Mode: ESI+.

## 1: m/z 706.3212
ion 169.134: 0.02
ion 185.161: 0.02
ion 197.130: 0.02
ion 198.127: 0.02
ion 206.103: 0.04
ion 215.137: 0.10
ion 216.096: 0.05
ion 217.081: 0.04
ion 226.118: 0.11 C10H16N3O3+
ion 234.107: 0.07
ion 244.129: 0.10
ion 245.133: 0.03
ion 251.120: 0.09
ion 279.114: 0.07
ion 301.151: 0.08
ion 310.215: 0.02
ion 314.133: 0.05
ion 323.169: 0.04
ion 331.161: 0.22
ion 332.160: 0.03
ion 341.183: 0.04
ion 410.202: 0.03
ion 427.286: 0.06
ion 428.213: 1.00
ion 429.218: 0.19
ion 430.215: 0.03
ion 497.272: 0.02
ion 652.402: 0.03
ion 706.318: 0.59 precursor
Assignment: Ion C32H48N7O9S+, likely [M+H]+ of C32H47N7O9S; structure open. RT 2.6 min.
Candidates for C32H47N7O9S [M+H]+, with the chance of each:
- CSCCC(N)C(=O)NC(Cc1ccccc1)C(=O)N1CCCC1C(=O)N1CCCC1C(=O)NC(CCC(N)=O)C(=O)NC(CO)C(=O)O (in silico) 0.21
- something else 0.79

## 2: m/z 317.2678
ion 81.073: 0.16
ion 95.085: 0.47 C7H11+
ion 97.099: 0.22 C7H13+
ion 110.098: 0.18
ion 123.116: 0.22 C9H15+ (C9H22O4 lost)
ion 125.131: 0.26 C9H17+ (C9H20O4 lost)
ion 150.074: 0.18
ion 216.016: 0.16
ion 225.229: 0.11
ion 226.236: 0.32
ion 229.041: 0.10
ion 243.239: 0.10
ion 280.237: 0.14
ion 289.051: 0.07
ion 295.073: 0.19
ion 299.255: 1.00 C18H35O3+ (H2O lost)
Assignment: The ion is C18H37O4+. Possibly formed in the source. RT 5.4 min.

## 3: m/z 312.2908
ion 85.062: 0.05
ion 86.106: 0.07
ion 95.088: 0.05
ion 97.102: 0.09 C7H13+
ion 110.105: 0.06
ion 117.095: 0.05
ion 123.114: 0.14
ion 125.090: 0.03
ion 137.127: 0.06
ion 139.148: 0.06 C10H19+ (C9H19NO2 lost)
ion 151.137: 0.05
ion 153.094: 0.05
ion 165.108: 0.05
ion 167.137: 0.06
ion 177.158: 0.05
ion 209.121: 0.03
ion 253.251: 0.44 C17H33O+ (C2H5NO lost)
ion 253.939: 0.03
ion 254.261: 0.09
ion 270.282: 0.05 C17H36NO+ (C2H2O lost)
ion 271.171: 0.04
ion 271.205: 0.04
ion 271.264: 1.00 C17H35O2+ (C2H3N lost)
ion 272.268: 0.17
ion 279.239: 0.03
ion 289.277: 0.26
ion 293.232: 0.03
Assignment: The ion is C19H38NO2+. RT 7.9 min.

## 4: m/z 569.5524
ion 83.088: 0.02
ion 95.088: 0.11
ion 97.100: 0.08 C7H13+
ion 109.101: 0.06 C8H13+
ion 111.119: 0.04
ion 123.122: 0.03
ion 137.129: 0.09
ion 151.147: 0.06 C11H19+
ion 249.251: 0.09
ion 250.251: 0.05
ion 267.269: 1.00 C18H35O+
ion 268.271: 0.20
ion 269.282: 0.02
ion 285.278: 0.58 C18H37O2+
ion 286.285: 0.13
ion 303.254: 0.03
ion 303.297: 0.10
Assignment: The ion is C36H73O4+. RT 8.2 min.

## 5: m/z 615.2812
ion 129.102: 0.02
ion 150.057: 0.03 C5H12NO2S+
ion 181.098: 0.02
ion 195.102: 0.03
ion 199.107: 0.02
ion 200.131: 0.02
ion 209.090: 0.04
ion 215.139: 0.06 C10H19N2O3+
ion 222.123: 0.06 C11H16N3O2+
ion 240.130: 0.06
ion 244.131: 0.08
ion 245.078: 0.02
ion 245.133: 0.02
ion 247.055: 0.02
ion 247.112: 0.66
ion 248.112: 0.05
ion 249.103: 0.04
ion 286.140: 0.02
ion 302.131: 0.02
ion 341.177: 0.02
ion 351.165: 0.06
ion 353.177: 0.03
ion 358.148: 0.03
ion 369.180: 0.13
ion 370.178: 0.03
ion 375.219: 0.02
ion 376.151: 0.03
ion 377.157: 0.02
ion 414.234: 0.02
ion 430.232: 0.02
ion 466.228: 0.03
ion 475.233: 0.02
ion 612.296: 0.04
ion 613.260: 0.04
ion 613.315: 0.03
ion 615.280: 1.00 precursor
Assignment: Ion C26H43N6O9S+, likely [M+H]+ of C26H42N6O9S; structure open. RT 1.8 min.
Candidates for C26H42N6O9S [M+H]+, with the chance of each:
- CSCCC(NC(=O)C1CCCN1C(=O)C(CCC(=O)O)NC(=O)C(CCCCN)NC(=O)C1CCC(=O)N1)C(=O)O (in silico) 0.22
- something else 0.78

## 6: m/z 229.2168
ion 81.071: 0.01 C6H9+ (C8H20O2 lost)
ion 83.048: 0.01 C5H7O+ (C9H22O lost)
ion 85.100: 0.02 C6H13+ (C8H16O2 lost)
ion 86.104: 0.01
ion 87.047: 0.01
ion 89.059: 0.04
ion 95.084: 0.02 C7H11+ (C7H18O2 lost)
ion 97.060: 0.01
ion 101.059: 0.01 C5H9O2+ (C9H20 lost)
ion 102.057: 0.01
ion 103.075: 0.05 C5H11O2+ (C9H18 lost)
ion 107.095: 0.01
ion 109.102: 0.01 C8H13+ (C6H16O2 lost)
ion 111.078: 0.01
ion 111.115: 0.01
ion 117.085: 0.01
ion 121.102: 0.01 C9H13+ (C5H16O2 lost)
ion 123.116: 0.01 C9H15+ (C5H14O2 lost)
ion 129.068: 0.01
ion 131.104: 0.01
ion 137.135: 0.01
ion 139.110: 0.01
ion 145.124: 0.02 C8H17O2+ (C6H12 lost)
ion 149.131: 0.01 C11H17+ (C3H12O2 lost)
ion 159.139: 0.01 C9H19O2+ (C5H10 lost)
ion 163.967: 0.01
ion 167.143: 0.01 C11H19O+ (C3H10O lost)
ion 177.170: 0.01
ion 181.098: 0.02
ion 182.170: 0.01
ion 183.102: 0.01
ion 191.183: 0.01
ion 210.197: 0.01
ion 211.095: 0.01
ion 221.877: 0.01
ion 229.217: 1.00 precursor
Assignment: The ion is C14H29O2+. RT 7.0 min.
Candidates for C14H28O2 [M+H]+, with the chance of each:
- Ethyl dodecanoate, CCCCCCCCCCCC(=O)OCC 0.10
- Dodecyl acetate, CCCCCCCCCCCCOC(C)=O 0.07
- Myristic acid, CCCCCCCCCCCCCC(=O)O 0.04
- something else 0.79

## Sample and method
Sample origin: Staphylococcus capitis
Acquired on: maXis
Setting: healthy human skin isolate
Material: bacterial culture supernatant extract
Extract: methanol
Medium: Tryptic Soy Broth
Title: Staphylococcus healthy skin isolates
